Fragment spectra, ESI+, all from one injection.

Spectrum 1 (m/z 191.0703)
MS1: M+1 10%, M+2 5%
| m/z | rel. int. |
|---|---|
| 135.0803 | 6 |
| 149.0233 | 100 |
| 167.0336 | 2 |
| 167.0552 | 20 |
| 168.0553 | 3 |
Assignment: The ion is C11H11O3+. tR 160 s.
Fragment ions: 149.0233 C8H5O3+; 135.0803 C9H11O+

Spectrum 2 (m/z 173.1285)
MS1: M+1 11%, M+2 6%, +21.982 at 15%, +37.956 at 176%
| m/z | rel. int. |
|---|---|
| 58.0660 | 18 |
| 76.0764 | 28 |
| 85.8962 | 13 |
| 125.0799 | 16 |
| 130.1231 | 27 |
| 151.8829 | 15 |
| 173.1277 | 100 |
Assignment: The ion is C8H17N2O2+. tR 162 s.
Fragment ions: 173.1277 C8H17N2O2+ (precursor); 130.1231 C7H16NO+; 76.0764 C3H10NO+; 58.0660 C3H8N+

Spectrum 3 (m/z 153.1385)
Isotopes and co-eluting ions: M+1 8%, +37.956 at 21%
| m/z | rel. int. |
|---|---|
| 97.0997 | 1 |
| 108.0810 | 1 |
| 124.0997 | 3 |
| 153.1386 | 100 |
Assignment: The ion is C9H17N2+. tR 155 s.
Fragment ions: 153.1386 C9H17N2+ (precursor); 108.0810 C7H10N+

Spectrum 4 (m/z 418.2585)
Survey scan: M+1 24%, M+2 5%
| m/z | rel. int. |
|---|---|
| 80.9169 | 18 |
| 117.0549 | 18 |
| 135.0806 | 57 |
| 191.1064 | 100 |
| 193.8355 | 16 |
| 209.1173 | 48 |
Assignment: Ion C24H36NO5+, likely [M+NH4]+ of C24H32O5; structure open. Class: Benzene and substituted derivatives. tR 158 s.
Fragment ions: 209.1173 C12H17O3+; 191.1064 C12H15O2+; 135.0806 C9H11O+; 117.0549 C5H9O3+
Possible structures for C24H32O5 [M+NH4]+ (probability): CCCOCC(O)COc1ccc(C(C)(C)c2ccc(OCC3CO3)cc2)cc1 27%; CC(C)OCC(O)COc1ccc(C(C)(C)c2ccc(OCC3CO3)cc2)cc1 (in silico) 16%; not listed 57%

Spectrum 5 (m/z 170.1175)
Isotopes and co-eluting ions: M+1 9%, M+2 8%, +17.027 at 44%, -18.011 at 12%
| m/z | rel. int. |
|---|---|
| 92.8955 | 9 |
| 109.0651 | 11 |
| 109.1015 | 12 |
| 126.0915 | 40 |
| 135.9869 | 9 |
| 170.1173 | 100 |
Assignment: The ion is C9H16NO2+. tR 161 s.
Fragment ions: 170.1173 C9H16NO2+ (precursor); 126.0915 C7H12NO+; 109.1015 C8H13+; 109.0651 C7H9O+

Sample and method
Species: Homo sapiens
Acquired on: Thermo Scientific Q Exactive Orbitrap
Sample: time: run-in end (before transplantation); material: cerebrospinal fluid; method: lipidomics positive mode; treatment: intracerebroventricular transplantation of allogeneic neural stem cells; clinical group: secondary progressive multiple sclerosis; time group: REND
Dataset: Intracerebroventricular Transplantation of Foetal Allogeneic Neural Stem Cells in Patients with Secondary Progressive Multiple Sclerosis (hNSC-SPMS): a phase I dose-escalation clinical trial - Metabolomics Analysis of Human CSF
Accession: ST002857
